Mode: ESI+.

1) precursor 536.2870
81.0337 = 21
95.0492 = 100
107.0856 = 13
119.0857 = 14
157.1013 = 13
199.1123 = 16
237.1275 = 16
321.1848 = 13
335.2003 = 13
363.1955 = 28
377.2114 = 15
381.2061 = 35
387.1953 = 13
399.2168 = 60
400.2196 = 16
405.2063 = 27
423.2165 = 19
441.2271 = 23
Likely formula C28H38O9 ([M+NH4]+, ion C28H42NO9+). tR 4.0 min.
Peaks:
m/z 81.0337 C5H5O+
m/z 95.0492 C6H7O+
m/z 107.0856 C8H11+
m/z 119.0857 C9H11+
m/z 157.1013 C12H13+
m/z 199.1123 C14H15O+
m/z 237.1275 C17H17O+
m/z 377.2114 C25H29O3+
m/z 387.1953 C26H27O3+
m/z 399.2168 C24H31O5+
m/z 405.2063 C26H29O4+
m/z 423.2165 C26H31O5+
m/z 441.2271 C26H33O6+

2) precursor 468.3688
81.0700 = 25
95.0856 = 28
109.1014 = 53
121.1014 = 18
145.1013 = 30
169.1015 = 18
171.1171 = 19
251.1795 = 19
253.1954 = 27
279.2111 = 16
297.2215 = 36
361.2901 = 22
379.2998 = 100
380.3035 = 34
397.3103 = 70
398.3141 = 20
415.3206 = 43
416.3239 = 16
Likely formula C27H46O5 ([M+NH4]+, ion C27H50NO5+). Likely class: Steroids and steroid derivatives. tR 4.1 min.
Peaks:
m/z 81.0700 C6H9+
m/z 95.0856 C7H11+
m/z 109.1014 C8H13+
m/z 121.1014 C9H13+
m/z 145.1013 C11H13+
m/z 169.1015 C13H13+
m/z 171.1171 C13H15+
m/z 251.1795 C19H23+
m/z 253.1954 C19H25+
m/z 379.2998 C27H39O+
m/z 397.3103 C27H41O2+
m/z 415.3206 C27H43O3+

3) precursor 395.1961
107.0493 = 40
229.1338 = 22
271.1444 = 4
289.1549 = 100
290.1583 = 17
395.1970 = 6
Likely formula C23H26N2O4 ([M+H]+, ion C23H27N2O4+). tR 4.1 min.
Peaks:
m/z 107.0493 C7H7O+
m/z 229.1338 C14H17N2O+
m/z 271.1444 C16H19N2O2+
m/z 289.1549 C16H21N2O3+
m/z 395.1970 C23H27N2O4+ precursor

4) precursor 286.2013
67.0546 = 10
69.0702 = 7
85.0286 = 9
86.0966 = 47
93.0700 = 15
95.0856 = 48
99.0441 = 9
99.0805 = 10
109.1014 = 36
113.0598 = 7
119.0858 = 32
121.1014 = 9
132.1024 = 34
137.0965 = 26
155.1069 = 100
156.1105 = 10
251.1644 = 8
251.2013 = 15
Composition C15H28NO4+; not identified further. tR 4.2 min.
Peaks:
m/z 67.0546 C5H7+
m/z 69.0702 C5H9+
m/z 85.0286 C4H5O2+
m/z 86.0966 C5H12N+
m/z 93.0700 C7H9+
m/z 95.0856 C7H11+
m/z 99.0441 C5H7O2+
m/z 99.0805 C6H11O+
m/z 109.1014 C8H13+
m/z 113.0598 C6H9O2+
m/z 119.0858 C9H11+
m/z 121.1014 C9H13+
m/z 132.1024 C6H14NO2+
m/z 137.0965 C9H13O+
m/z 155.1069 C9H15O2+
m/z 251.1644 C15H23O3+

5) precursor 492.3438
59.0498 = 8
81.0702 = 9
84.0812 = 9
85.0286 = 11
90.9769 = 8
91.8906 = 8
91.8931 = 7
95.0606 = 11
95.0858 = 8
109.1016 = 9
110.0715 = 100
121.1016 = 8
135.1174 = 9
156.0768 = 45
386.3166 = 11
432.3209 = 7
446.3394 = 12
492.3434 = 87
Composition C27H46N3O5+; not identified further. Likely class: Carboxylic acids and derivatives. tR 4.2 min.
Peaks:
m/z 59.0498 C3H7O+
m/z 81.0702 C6H9+
m/z 84.0812 C5H10N+
m/z 85.0286 C4H5O2+
m/z 95.0606 C5H7N2+
m/z 95.0858 C7H11+
m/z 109.1016 C8H13+
m/z 110.0715 C5H8N3+
m/z 121.1016 C9H13+
m/z 135.1174 C10H15+
m/z 156.0768 C6H10N3O2+
m/z 386.3166 C24H40N3O+
m/z 446.3394 C26H44N3O3+
m/z 492.3434 C27H46N3O5+ precursor

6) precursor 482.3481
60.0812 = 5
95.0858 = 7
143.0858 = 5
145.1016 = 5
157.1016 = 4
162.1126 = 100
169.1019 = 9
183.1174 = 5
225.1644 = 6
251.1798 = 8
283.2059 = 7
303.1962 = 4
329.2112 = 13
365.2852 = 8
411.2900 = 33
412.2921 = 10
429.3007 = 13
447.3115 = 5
Composition C27H48NO6+; not identified further. Likely class: Steroids and steroid derivatives. tR 4.2 min.
Peaks:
m/z 95.0858 C7H11+
m/z 143.0858 C11H11+
m/z 145.1016 C11H13+
m/z 157.1016 C12H13+
m/z 162.1126 C7H16NO3+
m/z 169.1019 C13H13+
m/z 183.1174 C14H15+
m/z 225.1644 C17H21+
m/z 251.1798 C19H23+
m/z 365.2852 C26H37O+
m/z 411.2900 C27H39O3+
m/z 429.3007 C27H41O4+
m/z 447.3115 C27H43O5+

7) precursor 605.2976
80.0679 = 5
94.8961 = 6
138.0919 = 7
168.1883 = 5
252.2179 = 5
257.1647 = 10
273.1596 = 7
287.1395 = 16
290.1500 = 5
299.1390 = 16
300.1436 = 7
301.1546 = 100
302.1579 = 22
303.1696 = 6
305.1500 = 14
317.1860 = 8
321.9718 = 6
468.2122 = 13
Likely formula C33H40N4O7 ([M+H]+, ion C33H41N4O7+). Likely class: Tetrapyrroles and derivatives. tR 4.3 min.
Peaks:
m/z 138.0919 C8H12NO+
m/z 257.1647 C16H21N2O+
m/z 273.1596 C16H21N2O2+
m/z 287.1395 C16H19N2O3+
m/z 290.1500 C15H20N3O3+
m/z 299.1390 C17H19N2O3+
m/z 301.1546 C17H21N2O3+
m/z 303.1696 C17H23N2O3+
m/z 305.1500 C16H21N2O4+
m/z 317.1860 C18H25N2O3+
m/z 468.2122 C25H30N3O6+

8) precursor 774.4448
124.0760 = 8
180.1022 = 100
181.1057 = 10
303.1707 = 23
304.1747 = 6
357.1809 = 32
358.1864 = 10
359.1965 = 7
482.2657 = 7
Unassigned. tR 4.3 min.

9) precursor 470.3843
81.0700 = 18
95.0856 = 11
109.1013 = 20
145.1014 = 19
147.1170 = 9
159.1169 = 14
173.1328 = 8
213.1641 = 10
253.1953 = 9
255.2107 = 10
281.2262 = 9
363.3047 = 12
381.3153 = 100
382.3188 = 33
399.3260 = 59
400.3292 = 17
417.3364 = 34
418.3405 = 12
Likely formula C27H48O5 ([M+NH4]+, ion C27H52NO5+). Likely class: Steroids and steroid derivatives. tR 4.4 min.
Candidates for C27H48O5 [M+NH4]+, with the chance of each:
0.14 5beta-Bufol, CC(CCCC(C)(O)CO)C1CCC2C3C(O)CC4CC(O)CCC4(C)C3CC(O)C12C
0.08 5b-Cholestane-3a,7a,12a,24,25-pentol, CC(CCC(O)C(C)(C)O)C1CCC2C3C(O)CC4CC(O)CCC4(C)C3CC(O)C12C
0.05 5b-Cholestane-3a,7a,12a,23R,25-pentol, CC(CC(O)CC(C)(C)O)C1CCC2C3C(O)CC4CC(O)CCC4(C)C3CC(O)C12C
0.04 5beta-cholestane-3alpha,7alpha,12alpha,24,26-pentol, CC(CO)C(O)CCC(C)C1CCC2C3C(O)CC4CC(O)CCC4(C)C3CC(O)C12C
0.69 not listed
Peaks:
m/z 81.0700 C6H9+
m/z 95.0856 C7H11+
m/z 109.1013 C8H13+
m/z 145.1014 C11H13+
m/z 147.1170 C11H15+
m/z 159.1169 C12H15+
m/z 173.1328 C13H17+
m/z 213.1641 C16H21+
m/z 253.1953 C19H25+
m/z 255.2107 C19H27+
m/z 381.3153 C27H41O+
m/z 399.3260 C27H43O2+
m/z 417.3364 C27H45O3+

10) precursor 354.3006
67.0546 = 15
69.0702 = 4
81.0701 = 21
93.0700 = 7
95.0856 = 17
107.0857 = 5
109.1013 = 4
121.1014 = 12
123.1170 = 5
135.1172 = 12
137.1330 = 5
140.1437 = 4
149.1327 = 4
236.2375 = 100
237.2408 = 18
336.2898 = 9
Likely formula C21H39NO3 ([M+H]+, ion C21H40NO3+). tR 4.4 min.
Peaks:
m/z 67.0546 C5H7+
m/z 69.0702 C5H9+
m/z 81.0701 C6H9+
m/z 93.0700 C7H9+
m/z 95.0856 C7H11+
m/z 107.0857 C8H11+
m/z 109.1013 C8H13+
m/z 121.1014 C9H13+
m/z 123.1170 C9H15+
m/z 135.1172 C10H15+
m/z 137.1330 C10H17+
m/z 140.1437 C9H18N+
m/z 149.1327 C11H17+
m/z 236.2375 C16H30N+
m/z 336.2898 C21H38NO2+

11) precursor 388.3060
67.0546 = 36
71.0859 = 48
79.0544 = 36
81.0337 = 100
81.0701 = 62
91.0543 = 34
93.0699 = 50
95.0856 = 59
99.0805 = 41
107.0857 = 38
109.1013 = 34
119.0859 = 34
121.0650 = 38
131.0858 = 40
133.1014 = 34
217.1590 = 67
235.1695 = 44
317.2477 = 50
Likely formula C21H38O5 ([M+NH4]+, ion C21H42NO5+). Likely class: Fatty Acyls. tR 4.5 min.
Peaks:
m/z 67.0546 C5H7+
m/z 71.0859 C5H11+
m/z 79.0544 C6H7+
m/z 81.0337 C5H5O+
m/z 81.0701 C6H9+
m/z 91.0543 C7H7+
m/z 93.0699 C7H9+
m/z 95.0856 C7H11+
m/z 99.0805 C6H11O+
m/z 107.0857 C8H11+
m/z 109.1013 C8H13+
m/z 119.0859 C9H11+
m/z 121.0650 C8H9O+
m/z 131.0858 C10H11+
m/z 133.1014 C10H13+
m/z 317.2477 C21H33O2+

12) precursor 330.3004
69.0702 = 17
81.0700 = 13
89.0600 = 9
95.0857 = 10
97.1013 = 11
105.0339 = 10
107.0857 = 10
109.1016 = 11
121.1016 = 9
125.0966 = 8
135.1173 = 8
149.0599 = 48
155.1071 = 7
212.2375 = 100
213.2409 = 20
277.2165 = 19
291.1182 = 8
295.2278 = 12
Likely formula C19H39NO3 ([M+H]+, ion C19H40NO3+). tR 4.5 min.
Peaks:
m/z 69.0702 C5H9+
m/z 81.0700 C6H9+
m/z 95.0857 C7H11+
m/z 97.1013 C7H13+
m/z 107.0857 C8H11+
m/z 109.1016 C8H13+
m/z 121.1016 C9H13+
m/z 125.0966 C8H13O+
m/z 135.1173 C10H15+
m/z 155.1071 C9H15O2+
m/z 212.2375 C14H30N+

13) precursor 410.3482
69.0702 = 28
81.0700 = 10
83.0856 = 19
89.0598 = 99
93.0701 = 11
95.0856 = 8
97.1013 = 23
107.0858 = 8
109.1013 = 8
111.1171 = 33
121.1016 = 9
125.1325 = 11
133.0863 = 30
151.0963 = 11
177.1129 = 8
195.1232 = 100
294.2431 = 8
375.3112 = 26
Likely formula C21H44O6 ([M+NH4]+, ion C21H48NO6+). tR 4.5 min.
Peaks:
m/z 69.0702 C5H9+
m/z 81.0700 C6H9+
m/z 83.0856 C6H11+
m/z 93.0701 C7H9+
m/z 95.0856 C7H11+
m/z 97.1013 C7H13+
m/z 107.0858 C8H11+
m/z 109.1013 C8H13+
m/z 111.1171 C8H15+
m/z 121.1016 C9H13+
m/z 125.1325 C9H17+
m/z 151.0963 C6H15O4+
m/z 195.1232 C8H19O5+
m/z 294.2431 C18H32NO2+
m/z 375.3112 C21H43O5+

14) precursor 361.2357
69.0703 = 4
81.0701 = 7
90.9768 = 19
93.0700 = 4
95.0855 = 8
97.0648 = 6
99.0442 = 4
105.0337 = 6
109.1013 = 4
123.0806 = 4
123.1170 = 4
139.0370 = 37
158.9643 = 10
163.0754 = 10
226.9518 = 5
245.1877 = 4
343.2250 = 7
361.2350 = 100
Likely formula C20H34O4 ([M+Na]+, ion C20H34NaO4+). tR 4.6 min.
Peaks:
m/z 69.0703 C5H9+
m/z 81.0701 C6H9+
m/z 93.0700 C7H9+
m/z 95.0855 C7H11+
m/z 97.0648 C6H9O+
m/z 99.0442 C5H7O2+
m/z 105.0337 C7H5O+
m/z 109.1013 C8H13+
m/z 123.0806 C8H11O+
m/z 123.1170 C9H15+
m/z 139.0370 C5H8NaO3+
m/z 163.0754 C10H11O2+
m/z 245.1877 C15H26NaO+
m/z 343.2250 C20H32NaO3+
m/z 361.2350 C20H34NaO4+ precursor

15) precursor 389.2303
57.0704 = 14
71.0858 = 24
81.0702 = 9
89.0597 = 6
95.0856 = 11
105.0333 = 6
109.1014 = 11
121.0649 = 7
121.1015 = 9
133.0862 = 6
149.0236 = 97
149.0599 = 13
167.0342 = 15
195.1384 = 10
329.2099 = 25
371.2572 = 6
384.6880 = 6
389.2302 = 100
Likely formula C21H34O5 ([M+Na]+, ion C21H34NaO5+). tR 4.6 min.
Peaks:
m/z 57.0704 C4H9+
m/z 71.0858 C5H11+
m/z 81.0702 C6H9+
m/z 95.0856 C7H11+
m/z 105.0333 C7H5O+
m/z 109.1014 C8H13+
m/z 121.0649 C8H9O+
m/z 121.1015 C9H13+
m/z 149.0236 C8H5O3+
m/z 149.0599 C9H9O2+
m/z 167.0342 C8H7O4+
m/z 195.1384 C12H19O2+
m/z 329.2099 C19H30NaO3+
m/z 389.2302 C21H34NaO5+ precursor

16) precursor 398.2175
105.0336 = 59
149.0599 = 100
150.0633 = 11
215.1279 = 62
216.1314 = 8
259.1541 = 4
Likely formula C20H28O7 ([M+NH4]+, ion C20H32NO7+). Likely class: Benzene and substituted derivatives. tR 4.7 min.
Candidates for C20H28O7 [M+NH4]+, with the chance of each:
0.14 O=C(O)CCCCCCCC(=O)OCCOCCOC(=O)c1ccccc1 (in silico)
0.86 not listed
Peaks:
m/z 105.0336 C7H5O+
m/z 149.0599 C9H9O2+
m/z 215.1279 C11H19O4+
m/z 259.1541 C13H23O5+

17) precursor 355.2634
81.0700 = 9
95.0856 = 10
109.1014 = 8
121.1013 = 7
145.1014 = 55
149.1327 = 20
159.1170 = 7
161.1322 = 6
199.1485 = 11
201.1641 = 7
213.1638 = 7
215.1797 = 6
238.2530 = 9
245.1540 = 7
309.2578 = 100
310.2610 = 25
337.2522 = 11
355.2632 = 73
Composition C24H35O2+; not identified further. Likely class: Steroids and steroid derivatives. Possibly formed in the source. tR 4.7 min.
Peaks:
m/z 81.0700 C6H9+
m/z 95.0856 C7H11+
m/z 109.1014 C8H13+
m/z 121.1013 C9H13+
m/z 145.1014 C11H13+
m/z 149.1327 C11H17+
m/z 159.1170 C12H15+
m/z 161.1322 C12H17+
m/z 199.1485 C15H19+
m/z 201.1641 C15H21+
m/z 213.1638 C16H21+
m/z 215.1797 C16H23+
m/z 245.1540 C16H21O2+
m/z 309.2578 C23H33+
m/z 337.2522 C24H33O+
m/z 355.2632 C24H35O2+ precursor

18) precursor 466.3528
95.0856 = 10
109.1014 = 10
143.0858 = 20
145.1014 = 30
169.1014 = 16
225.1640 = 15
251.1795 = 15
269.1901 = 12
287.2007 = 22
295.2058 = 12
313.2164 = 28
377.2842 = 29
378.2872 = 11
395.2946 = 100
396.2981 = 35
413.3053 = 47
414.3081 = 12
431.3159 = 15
Likely formula C27H44O5 ([M+NH4]+, ion C27H48NO5+). Likely class: Steroids and steroid derivatives. tR 4.7 min.
Candidates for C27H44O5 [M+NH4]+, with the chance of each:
0.15 3alpha,12alpha-Dihydroxy-7-oxo-5beta-cholestan-26-oic acid, CC(CCCC(C)C1CCC2C3C(=O)CC4CC(O)CCC4(C)C3CC(O)C12C)C(=O)O
0.04 CC1(C)CCC(C(C)(O)C2CCC3(O)C4=CCC5CC(O)C(O)CC5(C)C4CCC23C)O1
0.81 not listed
Peaks:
m/z 95.0856 C7H11+
m/z 109.1014 C8H13+
m/z 143.0858 C11H11+
m/z 145.1014 C11H13+
m/z 169.1014 C13H13+
m/z 225.1640 C17H21+
m/z 251.1795 C19H23+
m/z 377.2842 C27H37O+
m/z 395.2946 C27H39O2+
m/z 413.3053 C27H41O3+
m/z 431.3159 C27H43O4+

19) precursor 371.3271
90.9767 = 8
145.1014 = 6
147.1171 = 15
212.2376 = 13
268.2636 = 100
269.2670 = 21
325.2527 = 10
Composition C21H43N2O3+; not identified further. tR 4.8 min.
Peaks:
m/z 145.1014 C11H13+
m/z 147.1171 C11H15+
m/z 212.2376 C14H30N+
m/z 268.2636 C17H34NO+

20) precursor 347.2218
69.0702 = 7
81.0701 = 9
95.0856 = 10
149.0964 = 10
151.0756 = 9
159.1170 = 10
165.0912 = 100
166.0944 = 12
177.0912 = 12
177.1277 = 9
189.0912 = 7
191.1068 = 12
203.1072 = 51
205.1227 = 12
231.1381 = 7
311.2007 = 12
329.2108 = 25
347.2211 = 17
Composition C21H31O4+; not identified further. tR 4.8 min.
Peaks:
m/z 69.0702 C5H9+
m/z 81.0701 C6H9+
m/z 95.0856 C7H11+
m/z 149.0964 C10H13O+
m/z 151.0756 C9H11O2+
m/z 159.1170 C12H15+
m/z 165.0912 C10H13O2+
m/z 177.0912 C11H13O2+
m/z 177.1277 C12H17O+
m/z 189.0912 C12H13O2+
m/z 191.1068 C12H15O2+
m/z 203.1072 C13H15O2+
m/z 205.1227 C13H17O2+
m/z 231.1381 C15H19O2+
m/z 311.2007 C21H27O2+
m/z 329.2108 C21H29O3+
m/z 347.2211 C21H31O4+ precursor

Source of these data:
Organism: Homo sapiens
Acquired on: Q Exactive
Study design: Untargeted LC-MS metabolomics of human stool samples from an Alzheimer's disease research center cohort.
Material: stool
Study: U19 Stanford ADRC Samples
Repository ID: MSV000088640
